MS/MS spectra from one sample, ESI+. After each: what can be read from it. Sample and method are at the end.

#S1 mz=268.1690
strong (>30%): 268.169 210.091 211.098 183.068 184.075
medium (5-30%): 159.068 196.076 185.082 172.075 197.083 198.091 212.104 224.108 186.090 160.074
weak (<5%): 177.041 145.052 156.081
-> Formula only (level 4): C18H21NO, [M+H]+. Retention time: 5.3 min.
Peak formulas, by exact mass: 268.169 C18H22NO+ precursor; 224.108 C15H14NO+; 211.098 C14H13NO+•; 210.091 C14H12NO+; 198.091 C13H12NO+; 197.083 C13H11NO+•; 196.076 C13H10NO+; 186.090 C12H12NO+; 184.075 C12H10NO+; 183.068 C12H9NO+•; 172.075 C11H10NO+; 159.068 C10H9NO+•; 156.081 C11H10N+

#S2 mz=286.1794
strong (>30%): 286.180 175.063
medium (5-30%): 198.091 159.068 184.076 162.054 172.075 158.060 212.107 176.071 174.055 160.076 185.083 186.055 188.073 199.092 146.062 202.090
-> Level 2: C18H23NO2 | [M+H]+ | CCCCCC=CCc1c(C)c(O)c2ccccc2[n+]1[O-]. Retention time: 5.3 min.
Peak formulas, by exact mass: 286.180 C18H24NO2+ precursor; 212.107 C14H14NO+; 198.091 C13H12NO+; 186.055 C11H8NO2+; 185.083 C12H11NO+•; 184.076 C12H10NO+; 176.071 C10H10NO2+ from *c1c(C)c(O)c2ccccc2[n+]1[O-]; 175.063 C10H9NO2+•; 174.055 C10H8NO2+ from *c1c(C)c(O)c2ccccc2[n+]1[O-]; 172.075 C11H10NO+; 160.076 C10H10NO+; 159.068 C10H9NO+•; 158.060 C10H8NO+

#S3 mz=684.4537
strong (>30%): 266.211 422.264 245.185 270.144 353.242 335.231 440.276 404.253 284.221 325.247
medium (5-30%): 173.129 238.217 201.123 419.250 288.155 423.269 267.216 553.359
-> C34H62N5O9+; most likely C34H61N5O9 as [M+H]+. No structure assigned. Likely class: Peptidomimetics. Retention time: 6.6 min.
Peak formulas, by exact mass: 553.359 C28H49N4O7+; 440.276 C22H38N3O6+; 422.264 C22H36N3O5+; 419.250 C18H35N4O7+; 404.253 C22H34N3O4+; 288.155 C12H22N3O5+; 284.221 C16H30NO3+; 270.144 C12H20N3O4+; 266.211 C16H28NO2+; 245.185 C12H25N2O3+; 238.217 C15H28NO+; 201.123 C9H17N2O3+; 173.129 C8H17N2O2+

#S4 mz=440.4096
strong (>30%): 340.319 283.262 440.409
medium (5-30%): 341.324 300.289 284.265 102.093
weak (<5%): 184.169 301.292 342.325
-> C27H54NO3+; most likely C27H53NO3 as [M+H]+. No structure assigned. Retention time: 6.6 min.
Structure candidates for C27H53NO3 [M+H]+, most likely first: 0.20 CCCCCCCCCCCCCCCC(=O)OCCN1C(C)(C)CC(O)CC1(C)C (in silico); 0.80 none of these
Peak formulas, by exact mass: 440.409 C27H54NO3+ precursor; 340.319 C21H42NO2+; 300.289 C18H38NO2+; 283.262 C18H35O2+

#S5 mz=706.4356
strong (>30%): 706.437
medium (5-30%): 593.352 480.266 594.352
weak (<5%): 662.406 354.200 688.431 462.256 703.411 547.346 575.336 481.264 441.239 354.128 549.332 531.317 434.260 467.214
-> C34H61N5NaO9+; most likely C34H61N5O9 as [M+Na]+. No structure assigned. Likely class: Peptidomimetics. Retention time: 6.6 min.
Structure candidates for C34H61N5O9 [M+Na]+, most likely first: 0.18 Stephensiolide K, CCCCCCCCCCCC(=O)NC1C(=O)NC(CO)C(=O)NC(CO)C(=O)NC(C(C)CC)C(=O)NC(C(C)CC)C(=O)OC1C; 0.03 CCCCCCC1CC(=O)NC(CC(C)C)C(=O)NC(CO)C(=O)NC(C(C)O)C(=O)NC(CC(C)C)C(=O)NC(C(C)CC)C(=O)O1 (in silico); 0.79 none of these
Peak formulas, by exact mass: 706.437 C34H61N5NaO9+ precursor; 575.336 C31H47N2O8+; 467.214 C21H31N4O8+

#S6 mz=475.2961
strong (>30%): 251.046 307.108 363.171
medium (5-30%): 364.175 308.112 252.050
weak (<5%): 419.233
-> C28H44O4P+; most likely C28H43O4P as [M+H]+. No structure assigned. Likely class: Organic phosphoric acids and derivatives. Retention time: 7.0 min.
Structure candidates for C28H43O4P [M+H]+, most likely first: 0.30 bis(2,4-ditert-butylphenyl) hydrogen phosphate, CC(C)(C)c1ccc(OP(=O)(O)Oc2ccc(C(C)(C)C)cc2C(C)(C)C)c(C(C)(C)C)c1; 0.07 bis(2,6-ditert-butylphenyl) hydrogen phosphate, CC(C)(C)c1cccc(C(C)(C)C)c1OP(=O)(O)Oc1c(C(C)(C)C)cccc1C(C)(C)C; 0.04 CC(C)(C)CC(C)(C)c1ccc(OP(=O)(O)Oc2ccc(C(C)(C)CC(C)(C)C)cc2)cc1; 0.03 bis(3,5-ditert-butylphenyl) hydrogen phosphate, CC(C)(C)c1cc(OP(=O)(O)Oc2cc(C(C)(C)C)cc(C(C)(C)C)c2)cc(C(C)(C)C)c1; 0.56 none of these
Peak formulas, by exact mass: 419.233 C24H36O4P+; 363.171 C20H28O4P+; 307.108 C16H20O4P+; 251.046 C12H12O4P+

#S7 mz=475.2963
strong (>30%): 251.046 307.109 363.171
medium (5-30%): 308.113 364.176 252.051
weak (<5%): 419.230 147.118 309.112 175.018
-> C28H44O4P+; most likely C28H43O4P as [M+H]+. No structure assigned. Likely class: Organic phosphoric acids and derivatives. Retention time: 7.1 min.
Structure candidates for C28H43O4P [M+H]+, most likely first: 0.30 bis(2,4-ditert-butylphenyl) hydrogen phosphate, CC(C)(C)c1ccc(OP(=O)(O)Oc2ccc(C(C)(C)C)cc2C(C)(C)C)c(C(C)(C)C)c1; 0.07 bis(2,6-ditert-butylphenyl) hydrogen phosphate, CC(C)(C)c1cccc(C(C)(C)C)c1OP(=O)(O)Oc1c(C(C)(C)C)cccc1C(C)(C)C; 0.04 CC(C)(C)CC(C)(C)c1ccc(OP(=O)(O)Oc2ccc(C(C)(C)CC(C)(C)C)cc2)cc1; 0.03 bis(3,5-ditert-butylphenyl) hydrogen phosphate, CC(C)(C)c1cc(OP(=O)(O)Oc2cc(C(C)(C)C)cc(C(C)(C)C)c2)cc(C(C)(C)C)c1; 0.56 none of these
Peak formulas, by exact mass: 363.171 C20H28O4P+; 307.109 C16H20O4P+; 251.046 C12H12O4P+

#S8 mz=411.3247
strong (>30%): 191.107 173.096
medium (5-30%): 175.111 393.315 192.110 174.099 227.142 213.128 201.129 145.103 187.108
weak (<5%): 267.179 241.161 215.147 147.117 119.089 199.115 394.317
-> The ion is C28H43O2+. Likely class: Steroids and steroid derivatives. Retention time: 7.5 min.
Peak formulas, by exact mass: 393.315 C28H41O+; 227.142 C16H19O+; 213.128 C15H17O+; 191.107 C12H15O2+; 175.111 C12H15O+; 173.096 C12H13O+; 147.117 C11H15+

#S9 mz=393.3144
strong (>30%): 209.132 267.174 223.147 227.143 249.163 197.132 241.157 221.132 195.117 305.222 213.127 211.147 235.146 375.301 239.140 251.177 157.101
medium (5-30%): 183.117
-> Tentative composition C28H41O+. Retention time: 7.6 min.
Peak formulas, by exact mass: 267.174 C19H23O+; 249.163 C19H21+; 227.143 C16H19O+; 223.147 C17H19+; 221.132 C17H17+; 213.127 C15H17O+; 211.147 C16H19+; 209.132 C16H17+; 197.132 C15H17+; 195.117 C15H15+; 183.117 C14H15+; 157.101 C12H13+

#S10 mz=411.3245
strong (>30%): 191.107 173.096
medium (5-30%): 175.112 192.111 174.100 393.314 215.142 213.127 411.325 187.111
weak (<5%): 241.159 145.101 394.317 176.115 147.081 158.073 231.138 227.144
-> The ion is C28H43O2+. Likely class: Steroids and steroid derivatives. Retention time: 7.7 min.
Peak formulas, by exact mass: 411.325 C28H43O2+ precursor; 393.314 C28H41O+; 215.142 C15H19O+; 213.127 C15H17O+; 191.107 C12H15O2+; 187.111 C13H15O+; 175.112 C12H15O+; 173.096 C12H13O+

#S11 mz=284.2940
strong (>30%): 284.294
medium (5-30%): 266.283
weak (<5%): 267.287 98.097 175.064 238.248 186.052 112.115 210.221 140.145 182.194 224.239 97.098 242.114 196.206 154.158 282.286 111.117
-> C18H38NO+; most likely C18H37NO as [M+H]+. No structure assigned. Retention time: 8.4 min.
Structure candidates for C18H37NO [M+H]+, most likely first: 0.32 N-octadecylidenehydroxylamine, CCCCCCCCCCCCCCCCCC=NO; 0.13 N-octadecan-2-ylidenehydroxylamine, CCCCCCCCCCCCCCCCC(C)=NO; 0.55 none of these
Peak formulas, by exact mass: 284.294 C18H38NO+ precursor; 266.283 C18H36N+; 224.239 C15H30N+; 210.221 C14H28N+; 98.097 C6H12N+

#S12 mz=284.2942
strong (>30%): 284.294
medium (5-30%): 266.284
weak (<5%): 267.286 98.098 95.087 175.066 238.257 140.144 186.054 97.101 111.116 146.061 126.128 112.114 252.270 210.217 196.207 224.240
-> C18H38NO+; most likely C18H37NO as [M+H]+. No structure assigned. Retention time: 8.5 min.
Structure candidates for C18H37NO [M+H]+, most likely first: 0.32 N-octadecylidenehydroxylamine, CCCCCCCCCCCCCCCCCC=NO; 0.13 N-octadecan-2-ylidenehydroxylamine, CCCCCCCCCCCCCCCCC(C)=NO; 0.55 none of these
Peak formulas, by exact mass: 284.294 C18H38NO+ precursor; 266.284 C18H36N+; 252.270 C17H34N+; 196.207 C13H26N+; 140.144 C9H18N+; 126.128 C8H16N+; 111.116 C8H15+; 97.101 C7H13+; 95.087 C7H11+

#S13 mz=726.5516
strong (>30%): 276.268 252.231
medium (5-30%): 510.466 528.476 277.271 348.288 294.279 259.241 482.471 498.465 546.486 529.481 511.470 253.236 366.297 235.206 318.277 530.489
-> [M+H]+ of HexCer 35:3;O3, C41H75NO9. Retention time: 8.6 min.
Peak formulas, by exact mass: 546.486 C35H64NO3+; 528.476 C35H62NO2+; 498.465 C34H60NO+; 482.471 C34H60N+; 348.288 C22H38NO2+; 294.279 C19H36NO+; 276.268 C19H34N+; 259.241 C19H31+; 252.231 C16H30NO+; 235.206 C16H27O+

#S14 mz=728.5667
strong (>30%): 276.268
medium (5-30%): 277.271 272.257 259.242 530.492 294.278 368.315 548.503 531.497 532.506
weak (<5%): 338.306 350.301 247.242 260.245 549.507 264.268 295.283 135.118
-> [M+H]+ of HexCer 35:2;O3, C41H77NO9. Retention time: 8.8 min.
Peak formulas, by exact mass: 548.503 C35H66NO3+; 532.506 C35H66NO2+; 530.492 C35H64NO2+; 368.315 C22H42NO3+; 338.306 C21H40NO2+; 294.278 C19H36NO+; 276.268 C19H34N+; 272.257 C16H34NO2+; 259.242 C19H31+

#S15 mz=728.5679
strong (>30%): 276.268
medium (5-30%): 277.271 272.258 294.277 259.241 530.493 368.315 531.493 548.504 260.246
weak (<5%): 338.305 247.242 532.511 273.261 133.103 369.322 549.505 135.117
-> [M+H]+ of HexCer 35:2;O3, C41H77NO9. Retention time: 8.8 min.
Peak formulas, by exact mass: 548.504 C35H66NO3+; 531.493 C39H63+; 530.493 C35H64NO2+; 368.315 C22H42NO3+; 276.268 C19H34N+; 272.258 C16H34NO2+; 259.241 C19H31+

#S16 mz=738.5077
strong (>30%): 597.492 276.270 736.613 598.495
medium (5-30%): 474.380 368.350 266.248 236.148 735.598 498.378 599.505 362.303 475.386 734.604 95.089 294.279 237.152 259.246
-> phosphatidylethanolamine; PE 36:5; C41H72NO8P; [M+H]+. Retention time: 8.8 min.
Peak formulas, by exact mass: 599.505 C39H67O4+; 368.350 C23H46NO2+; 294.279 C19H36NO+; 276.270 C19H34N+; 266.248 C17H32NO+

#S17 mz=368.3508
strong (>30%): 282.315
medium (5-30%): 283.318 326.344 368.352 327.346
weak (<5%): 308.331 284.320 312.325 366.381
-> The ion is C23H46NO2+. Retention time: 9.0 min.
Peak formulas, by exact mass: 368.352 C23H46NO2+ precursor; 308.331 C21H42N+; 282.315 C19H40N+

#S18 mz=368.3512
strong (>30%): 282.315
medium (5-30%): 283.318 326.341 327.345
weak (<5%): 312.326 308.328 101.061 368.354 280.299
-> The ion is C23H46NO2+. Retention time: 9.1 min.
Peak formulas, by exact mass: 368.354 C23H46NO2+ precursor; 326.341 C21H44NO+; 312.326 C20H42NO+; 282.315 C19H40N+

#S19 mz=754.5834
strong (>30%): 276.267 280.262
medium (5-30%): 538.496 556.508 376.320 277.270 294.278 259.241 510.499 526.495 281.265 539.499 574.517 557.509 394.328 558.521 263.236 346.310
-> C43H80NO9+; most likely C43H79NO9 as [M+H]+. No structure assigned. Retention time: 9.1 min.
Peak formulas, by exact mass: 556.508 C37H66NO2+; 376.320 C24H42NO2+; 346.310 C23H40NO+; 294.278 C19H36NO+; 280.262 C18H34NO+; 276.267 C19H34N+; 263.236 C18H31O+; 259.241 C19H31+

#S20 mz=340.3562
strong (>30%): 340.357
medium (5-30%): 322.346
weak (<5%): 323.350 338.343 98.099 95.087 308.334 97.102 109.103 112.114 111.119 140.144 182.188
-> C22H46NO+; most likely C22H45NO as [M+H]+. No structure assigned. Retention time: 9.4 min.
Structure candidates for C22H45NO [M+H]+, most likely first: 0.15 2-[[(Z)-icos-11-enyl]amino]ethanol, CCCCCCCCC=CCCCCCCCCCCNCCO; 0.06 3-(nonadec-1-enylamino)propan-1-ol, CCCCCCCCCCCCCCCCCC=CNCCCO; 0.03 CCCCCCCCCCCCCCCCC1CCC(O)C(C)N1 (in silico); 0.76 none of these
Peak formulas, by exact mass: 340.357 C22H46NO+ precursor; 322.346 C22H44N+; 140.144 C9H18N+; 97.102 C7H13+

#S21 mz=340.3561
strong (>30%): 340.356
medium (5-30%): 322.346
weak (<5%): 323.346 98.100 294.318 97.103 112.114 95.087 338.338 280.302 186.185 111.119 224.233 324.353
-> C22H46NO+; most likely C22H45NO as [M+H]+. No structure assigned. Retention time: 9.5 min.
Structure candidates for C22H45NO [M+H]+, most likely first: 0.28 2-[[(Z)-icos-11-enyl]amino]ethanol, CCCCCCCCC=CCCCCCCCCCCNCCO; 0.06 3-(nonadec-1-enylamino)propan-1-ol, CCCCCCCCCCCCCCCCCC=CNCCCO; 0.03 CCCCCCCCCCCCCCCCC1CCC(O)C(C)N1 (in silico); 0.63 none of these
Peak formulas, by exact mass: 340.356 C22H46NO+ precursor; 322.346 C22H44N+; 186.185 C11H24NO+

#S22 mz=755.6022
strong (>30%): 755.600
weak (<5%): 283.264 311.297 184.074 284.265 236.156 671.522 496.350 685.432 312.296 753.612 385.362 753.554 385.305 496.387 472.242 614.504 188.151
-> Lipid: SM 38:3;O2 (C43H83N2O6P, [M+H]+). Retention time: 10.2 min.
Peak formulas, by exact mass: 755.600 C43H84N2O6P+ precursor; 283.264 C18H35O2+; 184.074 C5H15NO4P+

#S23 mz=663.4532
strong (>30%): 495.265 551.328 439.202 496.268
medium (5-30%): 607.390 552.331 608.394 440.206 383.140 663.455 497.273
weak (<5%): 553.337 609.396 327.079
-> Level 2: Tris(2,4-di-tert-butylphenyl)phosphate | C42H63O4P | [M+H]+ | CC(C)(C)c1ccc(OP(=O)(Oc2ccc(C(C)(C)C)cc2C(C)(C)C)Oc2ccc(C(C)(C)C)cc2C(C)(C)C)c(C(C)(C)C)c1. (Organic phosphoric acids and derivatives). Retention time: 10.2 min.
Peak formulas, by exact mass: 663.455 C42H64O4P+ precursor; 607.390 C38H56O4P+; 551.328 C34H48O4P+; 495.265 C30H40O4P+; 439.202 C26H32O4P+; 383.140 C22H24O4P+

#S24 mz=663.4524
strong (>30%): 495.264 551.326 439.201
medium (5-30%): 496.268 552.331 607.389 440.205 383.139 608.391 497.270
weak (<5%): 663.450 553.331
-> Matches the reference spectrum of Tris(2,4-di-tert-butylphenyl)phosphate. Formula C42H63O4P, ion [M+H]+, structure CC(C)(C)c1ccc(OP(=O)(Oc2ccc(C(C)(C)C)cc2C(C)(C)C)Oc2ccc(C(C)(C)C)cc2C(C)(C)C)c(C(C)(C)C)c1. Belongs to Organic acids and derivatives > Organic phosphoric acids and derivatives. Retention time: 10.3 min.
Peak formulas, by exact mass: 663.450 C42H64O4P+ precursor; 607.389 C38H56O4P+; 551.326 C34H48O4P+; 495.264 C30H40O4P+; 439.201 C26H32O4P+; 383.139 C22H24O4P+

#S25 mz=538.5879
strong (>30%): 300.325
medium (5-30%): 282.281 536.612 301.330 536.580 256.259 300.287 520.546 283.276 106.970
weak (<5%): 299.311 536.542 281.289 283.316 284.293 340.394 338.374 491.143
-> The ion is C36H76NO+. Retention time: 11.4 min.
Peak formulas, by exact mass: 300.325 C19H42NO+

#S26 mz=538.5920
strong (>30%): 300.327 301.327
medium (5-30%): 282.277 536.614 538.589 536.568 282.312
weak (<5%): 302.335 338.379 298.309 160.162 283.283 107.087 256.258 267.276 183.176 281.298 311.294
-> The ion is C36H76NO+. Retention time: 11.6 min.
Peak formulas, by exact mass: 538.589 C36H76NO+ precursor; 338.379 C23H48N+; 300.327 C19H42NO+

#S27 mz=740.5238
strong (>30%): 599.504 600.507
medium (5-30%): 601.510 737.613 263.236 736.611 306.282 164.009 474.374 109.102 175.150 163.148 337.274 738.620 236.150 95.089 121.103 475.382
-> Lipid: PE 36:4 (C41H74NO8P, [M+H]+). Retention time: 12.2 min.
Peak formulas, by exact mass: 599.504 C39H67O4+; 337.274 C21H37O3+; 263.236 C18H31O+; 236.150 C10H22NO5+; 163.148 C12H19+; 109.102 C8H13+

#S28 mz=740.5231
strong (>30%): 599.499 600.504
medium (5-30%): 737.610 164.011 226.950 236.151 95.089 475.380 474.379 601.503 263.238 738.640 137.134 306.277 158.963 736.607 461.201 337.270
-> Lipid: PE 36:4 (C41H74NO8P, [M+H]+). Retention time: 12.2 min.
Peak formulas, by exact mass: 475.380 C30H51O4+; 263.238 C18H31O+; 236.151 C10H22NO5+; 164.011 C4H7NO4P+

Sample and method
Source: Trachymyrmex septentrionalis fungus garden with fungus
Instrument: maXis
Method: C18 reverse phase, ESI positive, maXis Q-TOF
Strain: JKS1884
Extract: dichloromethane-methanol 2:1
Material: fungus garden
Title: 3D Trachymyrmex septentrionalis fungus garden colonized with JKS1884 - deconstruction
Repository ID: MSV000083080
